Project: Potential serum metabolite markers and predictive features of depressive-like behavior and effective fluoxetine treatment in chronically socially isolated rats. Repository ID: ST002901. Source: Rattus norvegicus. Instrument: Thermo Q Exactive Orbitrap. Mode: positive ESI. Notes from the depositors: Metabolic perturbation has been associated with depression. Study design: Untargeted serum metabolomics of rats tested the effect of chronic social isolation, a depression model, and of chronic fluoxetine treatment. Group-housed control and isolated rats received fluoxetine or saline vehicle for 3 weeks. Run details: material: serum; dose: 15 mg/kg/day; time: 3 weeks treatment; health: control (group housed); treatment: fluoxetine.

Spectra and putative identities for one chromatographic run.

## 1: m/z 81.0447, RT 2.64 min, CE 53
53.998 13
54.034 100 C3H4N+ (loss of HCN)
79.026 7
81.045 51 C4H5N2+ precursor
Interpretation: The ion is C4H5N2+. Estimated probability 0.94.
Candidates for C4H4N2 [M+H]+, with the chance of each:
0.07 Pyrimidine, c1cncnc1
0.07 Pyrazine, c1cnccn1
0.86 something else

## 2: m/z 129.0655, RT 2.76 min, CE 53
56.014 67 C2H2NO+ (loss of C3H7NO)
58.066 100 C3H8N+ (loss of C2HNO2)
69.034 96 C4H5O+ (loss of CH4N2O)
71.013 21
83.061 10
84.045 65 C4H6NO+ (loss of CH3NO)
86.060 85 C4H8NO+ (loss of HNCO)
88.040 18
88.076 11
112.040 13 C5H6NO2+ (loss of NH3)
129.066 21 C5H9N2O2+ precursor
Interpretation: Putatively 5,6-dihydro thymine (C5H8N2O2, [M+H]+): CC1CNC(=O)NC1=O

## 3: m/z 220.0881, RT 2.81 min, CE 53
89.039 7 C7H5+
115.055 20 C9H7+
125.016 55 C7H6Cl+ (loss of C6H9N)
128.062 52 C10H8+•
141.070 22 C11H9+ (loss of C2H6ClN)
145.065 9
149.016 34 C9H6Cl+ (loss of C4H9N)
152.027 21 C8H7ClN+ (loss of C5H8)
152.063 19
153.070 26
154.078 11 C12H10+•
155.061 11
155.086 5 C12H11+ (loss of CH4ClN)
156.094 8 C12H12+•
157.089 10 C11H11N+•
162.024 5
163.031 40 C10H8Cl+ (loss of C3H7N)
220.089 100 C13H15ClN+ precursor
Interpretation: The ion is C13H15ClN+. Class: Benzene and substituted derivatives. Estimated probability 0.98.

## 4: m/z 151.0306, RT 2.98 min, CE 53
72.937 3
87.004 4
89.039 6 C7H5+ (loss of C2H3Cl)
90.948 2
113.964 4
115.055 100 C9H7+ (loss of HCl)
116.062 78 C9H8+•
125.016 4 C7H6Cl+ (loss of C2H2)
151.031 46 C9H8Cl+ precursor
Interpretation: The ion is C9H8Cl+. Estimated probability 0.99.

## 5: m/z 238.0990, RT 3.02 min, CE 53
67.055 3 C5H7+
89.039 10 C7H5+
90.047 3
99.000 4 C5H4Cl+
115.055 7 C9H7+
116.062 7
125.016 100 C7H6Cl+ chlorobenzyl
128.062 11 C10H8+•
129.070 6 C10H9+
151.031 2 C9H8Cl+ (loss of C4H9NO)
152.026 3 C8H7ClN+ (loss of C5H10O)
153.070 4
163.031 6 C10H8Cl+ (loss of C3H9NO)
165.011 3 C9H6ClO+ (loss of C4H11N)
179.063 8
207.058 7
220.089 8
238.100 22 C13H17ClNO+ precursor
Interpretation: [M+H]+, C13H16ClNO, CNC1(c2ccccc2Cl)CCCCC1=O, Ketamine [level 2] Isomers are not excluded.

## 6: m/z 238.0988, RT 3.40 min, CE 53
67.055 4 C5H7+
89.039 10 C7H5+
90.047 3
99.000 5 C5H4Cl+
115.055 8 C9H7+
116.062 7
125.016 100 C7H6Cl+ chlorobenzyl
128.062 10 C10H8+•
129.070 7 C10H9+
151.031 3 C9H8Cl+ (loss of C4H9NO)
152.027 3 C8H7ClN+ (loss of C5H10O)
153.070 4
163.031 7 C10H8Cl+ (loss of C3H9NO)
165.011 3 C9H6ClO+ (loss of C4H11N)
179.063 9
207.058 7
220.089 8
238.100 23 C13H17ClNO+ precursor
Interpretation: C13H16ClNO, seen as [M+H]+. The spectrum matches Ketamine, CNC1(c2ccccc2Cl)CCCCC1=O (MSI level 2).

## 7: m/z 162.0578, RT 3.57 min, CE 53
53.908 5
58.066 98 C3H8N+
58.995 100 C2H3S+
65.039 7 C5H5+ (loss of CH7NO2S)
86.990 15 C3H3OS+ (loss of C3H9NO)
99.027 15 C5H7S+ (loss of CH5NO2)
103.014 6
116.053 8 C5H10NS+ (loss of CH2O2)
128.062 13
152.194 6
162.058 17 C6H12NO2S+ precursor
Interpretation: Likely formula C6H11NO2S ([M+H]+, ion C6H12NO2S+). Class: Carboxylic acids and derivatives. Estimated probability 0.97.
Candidates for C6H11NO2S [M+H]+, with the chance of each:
0.29 CC1(C)NC(C(=O)O)CS1
0.24 2-ethyl-1,3-thiazolidine-4-carboxylic acid, CCC1NC(C(=O)O)CS1
0.04 6-methylthiomorpholine-3-carboxylic acid, CC1CNC(C(=O)O)CS1
0.43 something else

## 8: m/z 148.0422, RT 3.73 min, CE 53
57.988 4
58.995 100 C2H3S+ (loss of C3H7NO2)
76.022 8 C2H6NS+ (loss of C3H4O2)
85.011 30 C4H5S+ (loss of CH5NO2)
86.990 14 C3H3OS+ (loss of C2H7NO)
102.038 9 C4H8NS+ (loss of CH2O2)
105.001 4 C3H5O2S+ (loss of C2H5N)
131.016 6 C5H7O2S+ (loss of NH3)
148.043 8 C5H10NO2S+ precursor
Interpretation: The ion is C5H10NO2S+. Class: Carboxylic acids and derivatives. Estimated probability 1.00.

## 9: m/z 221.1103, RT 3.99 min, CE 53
58.066 5 C3H8N+
62.006 8 CH4NS+
71.990 22 C2H2NS+
73.011 7 C3H5S+
79.054 7
90.037 35 C3H8NS+
95.049 4
100.022 2 C4H6NS+ (piece *C1=NCCCS1)
103.055 7 C8H7+
105.070 12 C8H9+ (piece *c1c(C)cccc1C)
106.065 7 C7H8N+
120.081 7 C8H10N+ (piece *Nc1c(C)cccc1C)
121.089 5 C8H11N+•
130.065 3 C9H8N+ (loss of C3H9NS)
131.073 2
147.092 5 C9H11N2+ (loss of C3H6S)
164.053 13 C9H10NS+ (loss of C3H7N)
221.111 100 C12H17N2S+ precursor
Interpretation: C12H16N2S, seen as [M+H]+. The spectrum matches Xylazine, Cc1cccc(C)c1NC1=NCCCS1 (MSI level 2). No standard was run, so an isomer is possible.

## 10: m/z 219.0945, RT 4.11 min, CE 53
91.054 10 C7H7+
103.054 2
117.058 5
118.065 13 C8H8N+
130.066 5 C9H8N+ (loss of C3H7NS)
132.069 2
134.019 3
135.027 43 C8H7S+ (loss of C4H8N2)
145.077 4 C9H9N2+ (loss of C3H6S)
146.060 2
147.092 7 C9H11N2+ (loss of C3H4S)
162.038 85 C9H8NS+ (loss of C3H7N)
191.064 12 C10H11N2S+ (loss of C2H4)
219.096 100 C12H15N2S+ precursor
Interpretation: Likely formula C12H14N2S ([M+H]+, ion C12H15N2S+). Estimated probability 0.97.

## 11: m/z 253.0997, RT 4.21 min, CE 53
79.055 19 C6H7+
91.055 32 C7H7+
93.070 15 C7H9+
95.050 26 C6H7O+
103.054 65 C8H7+
105.070 24 C8H9+
117.058 53 C8H7N+•
120.081 54 C8H10N+
130.066 59 C9H8N+
131.073 20 C9H9N+•
132.081 58 C9H10N+
148.023 15 C8H6NS+
162.038 18 C9H8NS+ (loss of C3H9NO2)
164.053 21 C9H10NS+ (loss of C3H7NO2)
179.064 22 C9H11N2S+ (loss of C3H6O2)
180.048 29 C9H10NOS+ (loss of C3H7NO)
191.064 72 C10H11N2S+ (loss of C2H6O2)
253.101 100 C12H17N2O2S+ precursor
Interpretation: Likely formula C12H16N2O2S ([M+H]+, ion C12H17N2O2S+). Estimated probability 0.92.

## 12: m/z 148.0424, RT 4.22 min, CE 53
55.018 2
57.988 3
58.995 100 C2H3S+ (loss of C3H7NO2)
61.011 2
68.050 2
76.022 4 C2H6NS+ (loss of C3H4O2)
85.011 24 C4H5S+ (loss of CH5NO2)
86.990 13 C3H3OS+ (loss of C2H7NO)
91.950 5
102.038 9 C4H8NS+ (loss of CH2O2)
105.001 6 C3H5O2S+ (loss of C2H5N)
131.016 8 C5H7O2S+ (loss of NH3)
148.043 8 C5H10NO2S+ precursor
Interpretation: The ion is C5H10NO2S+. Class: Carboxylic acids and derivatives. Estimated probability 1.00.

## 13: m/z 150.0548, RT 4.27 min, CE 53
53.039 28 C4H5+ (loss of C4H3NO2)
60.078 9
60.991 21
65.039 36 C5H5+ (loss of C3H3NO2)
67.055 69 C5H7+ (loss of C3HNO2)
91.949 25
91.954 12
94.065 88 C6H8N+ (loss of C2O2)
95.049 19 C6H7O+ (loss of C2HNO)
106.066 26 C7H8N+ (loss of CO2)
122.060 24 C7H8NO+ (loss of CO)
150.056 100 C8H8NO2+ precursor
Interpretation: The ion is C8H8NO2+. Class: Pyridines and derivatives. Estimated probability 1.00.

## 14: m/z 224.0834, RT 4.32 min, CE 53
56.943 6
67.055 7 C5H7+
72.938 7
89.039 13 C7H5+
92.033 5
95.049 6 C6H7O+
99.000 7 C5H4Cl+
115.055 12 C9H7+
116.062 6
125.016 100 C7H6Cl+ (loss of C5H9NO)
128.062 11 C10H8+•
129.070 6 C10H9+ (loss of C2H6ClNO)
153.070 7
163.032 4 C10H8Cl+ (loss of C2H7NO)
165.011 6 C9H6ClO+ (loss of C3H9N)
179.063 13 C11H12Cl+ (loss of CH3NO)
207.057 20 C12H12ClO+ (loss of NH3)
224.086 10 C12H15ClNO+ precursor
Interpretation: The ion is C12H15ClNO+. Estimated probability 1.00.

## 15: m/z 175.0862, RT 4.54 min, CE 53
53.039 3
79.054 30 C6H7+ (loss of C4H4N2O)
89.039 4
95.049 14 C6H7O+ (loss of C4H4N2)
105.034 21 C7H5O+ (loss of C3H6N2)
105.045 4
106.065 36 C7H8N+ (loss of C3H3NO)
116.050 4
134.060 100 C8H8NO+ (loss of C2H3N)
Interpretation: The ion is C10H11N2O+. Estimated probability 0.99.

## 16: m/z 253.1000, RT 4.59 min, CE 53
79.054 11 C6H7+
91.054 21 C7H7+
93.070 12 C7H9+
95.049 19 C6H7O+
103.055 44 C8H7+
105.070 17 C8H9+
117.058 38 C8H7N+•
120.081 39 C8H10N+
130.066 37 C9H8N+
131.073 12 C9H9N+•
132.081 39 C9H10N+
148.022 8 C8H6NS+
162.038 12 C9H8NS+ (loss of C3H9NO2)
164.053 11 C9H10NS+ (loss of C3H7NO2)
179.064 14 C9H11N2S+ (loss of C3H6O2)
180.048 22 C9H10NOS+ (loss of C3H7NO)
191.064 52 C10H11N2S+ (loss of C2H6O2)
253.101 100 C12H17N2O2S+ precursor
Interpretation: Likely formula C12H16N2O2S ([M+H]+, ion C12H17N2O2S+). Estimated probability 0.92.

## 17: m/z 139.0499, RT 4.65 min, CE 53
66.034 30 C4H4N+ (loss of C2H3NO2)
68.050 10 C4H6N+ (loss of C2HNO2)
71.969 7
93.045 100 C5H5N2+ (loss of CH2O2)
95.061 13 C5H7N2+ (loss of CO2)
120.073 6
121.040 68 C6H5N2O+ (loss of H2O)
139.051 70 C6H7N2O2+ precursor
Interpretation: [M+H]+ of Urocanic acid (C6H6N2O2); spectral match. O=C(O)C=Cc1cnc[nH]1 A positional isomer or stereoisomer could give the same spectrum.

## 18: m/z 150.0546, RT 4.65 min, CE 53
53.039 12 C4H5+ (loss of C4H3NO2)
60.991 14
61.898 6
65.039 17 C5H5+ (loss of C3H3NO2)
67.055 29 C5H7+ (loss of C3HNO2)
91.055 100 C7H7+ (loss of CHNO2)
91.948 7
94.065 43 C6H8N+ (loss of C2O2)
95.049 11 C6H7O+ (loss of C2HNO)
122.060 16 C7H8NO+ (loss of CO)
150.055 46 C8H8NO2+ precursor
Interpretation: The ion is C8H8NO2+. Estimated probability 1.00.

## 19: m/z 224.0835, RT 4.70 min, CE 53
56.943 20
72.937 16
89.039 7 C7H5+
91.950 7
113.964 7
116.063 10
125.016 100 C7H6Cl+ (loss of C5H9NO)
128.062 10
129.070 8 C10H9+ (loss of C2H6ClNO)
144.055 6
145.106 7
153.070 8
159.969 7
179.063 9 C11H12Cl+ (loss of CH3NO)
207.058 24 C12H12ClO+ (loss of NH3)
208.990 5
210.754 6
224.087 6 C12H15ClNO+ precursor
Interpretation: The ion is C12H15ClNO+. Estimated probability 1.00.

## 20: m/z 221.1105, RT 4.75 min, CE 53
58.066 4 C3H8N+
62.006 9 CH4NS+
67.042 3
71.991 25 C2H2NS+
73.011 9 C3H5S+
79.055 8 C6H7+
90.038 36 C3H8NS+
95.049 4
103.055 9 C8H7+
105.070 14 C8H9+ (piece *c1c(C)cccc1C)
106.066 6 C7H8N+
120.081 9 C8H10N+ (piece *Nc1c(C)cccc1C)
121.089 5 C8H11N+•
130.065 3 C9H8N+ (loss of C3H9NS)
131.074 2
147.092 6 C9H11N2+ (loss of C3H6S)
164.053 13 C9H10NS+ (loss of C3H7N)
221.111 100 C12H17N2S+ precursor
Interpretation: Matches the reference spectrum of Xylazine. Formula C12H16N2S, ion [M+H]+, structure Cc1cccc(C)c1NC1=NCCCS1.

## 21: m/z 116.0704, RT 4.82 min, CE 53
70.065 100 C4H8N+ (loss of CH2O2)
70.980 8
71.013 55 C3H3O2+ (loss of C2H7N)
88.040 34 C3H6NO2+ (loss of C2H4)
91.950 11
98.895 8
116.071 16 C5H10NO2+ precursor
Interpretation: The ion is C5H10NO2+. Possibly formed in the source. Estimated probability 1.00.

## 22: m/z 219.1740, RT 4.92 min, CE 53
55.055 10 C4H7+
57.070 7 C4H9+
70.065 9
79.054 17 C6H7+
91.055 33 C7H7+
93.070 9 C7H9+
95.049 8 C6H7O+
105.070 29 C8H9+
115.055 12 C9H7+
117.070 13 C9H9+
119.086 22 C9H11+
121.102 11 C9H13+ (loss of C6H10O)
128.062 11
131.086 8 C10H11+ (loss of C5H12O)
133.102 13 C10H13+ (loss of C5H10O)
145.101 12 C11H13+ (loss of C4H10O)
203.143 51 C14H19O+ (loss of CH4)
219.175 100 C15H23O+ precursor
Interpretation: Level 4: C15H23O+.

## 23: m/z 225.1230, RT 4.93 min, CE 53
53.898 16
55.055 38 C4H7+
91.951 24
124.076 100 C7H10NO+
125.016 28
126.019 39 C5H4NO3+ (loss of C6H13N)
208.097 35 C11H14NO3+ (loss of NH3)
225.125 34 C11H17N2O3+ precursor
Interpretation: The ion is C11H17N2O3+. Estimated probability 0.99.

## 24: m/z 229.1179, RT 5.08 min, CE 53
54.995 6
55.055 18 C4H7+
67.042 8
74.024 8 C2H4NO2+
80.050 16 C5H6N+
82.065 100 C5H8N+
91.951 15
124.076 14 C7H10NO+
128.071 12 C6H10NO2+
141.102 10 C7H13N2O+ (loss of C3H4O3)
187.108 13 C8H15N2O3+ (loss of C2H2O)
Interpretation: The ion is C10H17N2O4+. Estimated probability 1.00.

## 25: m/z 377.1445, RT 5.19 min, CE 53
57.034 17 C3H5O+
69.034 17 C4H5O+
91.054 24 C7H7+
95.050 11 C6H7O+
103.055 44 C8H7+
118.065 26 C8H8N+
130.066 13 C9H8N+
145.076 25 C9H9N2+
170.072 23 C10H8N3+
172.087 41 C10H10N3+
200.083 13
216.077 28 C11H10N3O2+
243.089 64 C12H11N4O2+
377.147 100 C17H21N4O6+ precursor
Interpretation: Formula C17H20N4O6, ion [M+H]+. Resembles Riboflavin (Cc1cc2nc3c(=O)[nH]c(=O)nc-3n(CC(O)C(O)C(O)CO)c2cc1C) but not peak for peak; possibly an isomer.

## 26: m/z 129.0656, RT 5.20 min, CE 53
55.030 22 C2H3N2+ (loss of C3H6O2)
56.050 40 C3H6N+ (loss of C2H3NO2)
71.013 59 C3H3O2+ (loss of C2H6N2)
83.061 100 C4H7N2+ (loss of CH2O2)
84.045 17 C4H6NO+ (loss of CH3NO)
88.040 15 C3H6NO2+ (loss of C2H3N)
88.076 12
91.952 18
129.066 90 C5H9N2O2+ precursor
Interpretation: Likely formula C5H8N2O2 ([M+H]+, ion C5H9N2O2+). Estimated probability 0.91.
Candidates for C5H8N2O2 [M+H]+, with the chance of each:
0.08 1,2,5,6-tetrahydropyrimidine-6-carboxylic acid, O=C(O)C1CC=NCN1
0.06 2-methyl-4,5-dihydro-1H-imidazole-5-carboxylic acid, CC1=NCC(C(=O)O)N1
0.86 something else

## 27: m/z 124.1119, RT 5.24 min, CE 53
50.926 4
55.055 7 C4H7+ (loss of C4H7N)
67.055 6 C5H7+ (loss of C3H7N)
73.895 5
79.054 9 C6H7+ (loss of C2H7N)
80.050 7 C5H6N+ (loss of C3H8)
82.065 9 C5H8N+ (loss of C3H6)
94.065 18 C6H8N+ (loss of C2H6)
95.073 5
107.086 12 C8H11+ (loss of NH3)
108.081 6 C7H10N+ (loss of CH4)
109.089 8
122.011 7
122.097 9
124.112 100 C8H14N+ precursor
Interpretation: Likely formula C8H13N ([M+H]+, ion C8H14N+). Estimated probability 0.70.

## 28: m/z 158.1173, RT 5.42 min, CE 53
58.066 100 C3H8N+
59.073 22
66.050 6
67.905 7
84.027 8
151.011 10
158.118 34 C8H16NO2+ precursor
Interpretation: The ion is C8H16NO2+. Estimated probability 0.96.

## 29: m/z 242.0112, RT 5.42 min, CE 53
89.039 55 C7H5+
91.950 26
116.050 25 C8H6N+
144.045 62 C9H6NO+ (loss of H2O4S)
162.055 100 C9H8NO2+ (loss of SO3)
164.157 18
175.110 20
203.105 18
Interpretation: Likely formula C9H7NO5S ([M+H]+, ion C9H8NO5S+). Estimated probability 0.98.
Candidates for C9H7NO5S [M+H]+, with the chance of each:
0.07 2,8-Quinolinediol 2-sulfate, O=S(=O)(O)Oc1ccc2cccc(O)c2n1
0.04 O=S(=O)(O)Oc1cc(O)c2ccccc2n1 (in silico)
0.89 something else
